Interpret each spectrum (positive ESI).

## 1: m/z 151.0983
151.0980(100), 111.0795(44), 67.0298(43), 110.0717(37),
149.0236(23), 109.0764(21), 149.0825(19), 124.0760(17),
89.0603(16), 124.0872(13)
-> Ion formula C7H11N4+; adduct and structure open. RT = 13.0 min.
Fragment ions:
- 67.0298 C3H3N2+ (loss of C4H8N2)
- 109.0764 C6H9N2+ (loss of CH2N2)
- 110.0717 C5H8N3+ (loss of C2H3N)
- 124.0872 C6H10N3+ (loss of HCN)
- 151.0980 C7H11N4+ precursor

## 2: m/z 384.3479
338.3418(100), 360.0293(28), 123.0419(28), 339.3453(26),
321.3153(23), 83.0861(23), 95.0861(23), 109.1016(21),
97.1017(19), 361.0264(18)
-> Ion formula C23H46NO3+; adduct and structure open. RT = 13.0 min.
Fragment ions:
- 83.0861 C6H11+
- 95.0861 C7H11+
- 97.1017 C7H13+
- 109.1016 C8H13+
- 321.3153 C22H41O+ (loss of CH5NO2)
- 338.3418 C22H44NO+ (loss of CH2O2)

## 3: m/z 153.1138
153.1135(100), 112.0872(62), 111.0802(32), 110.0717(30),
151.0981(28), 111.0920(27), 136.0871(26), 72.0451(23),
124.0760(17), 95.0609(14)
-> Ion formula C7H13N4+; adduct and structure open. RT = 13.0 min.
Fragment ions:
- 95.0609 C5H7N2+ (loss of C2H6N2)
- 110.0717 C5H8N3+ (loss of C2H5N)
- 111.0920 C6H11N2+ (loss of CH2N2)
- 112.0872 C5H10N3+ (loss of C2H3N)
- 136.0871 C7H10N3+ (loss of NH3)
- 153.1135 C7H13N4+ precursor

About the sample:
Listed for the study as a whole: Synechococcus, environmental samples
Mass spectrometer: Q Exactive HF-X
Preparation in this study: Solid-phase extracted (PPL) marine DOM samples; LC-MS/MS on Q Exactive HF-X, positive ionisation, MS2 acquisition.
Method: positive mode, MS2, Q Exactive HF-X
Title: DOM Interlab-LCMS 2021 - lab 18
MassIVE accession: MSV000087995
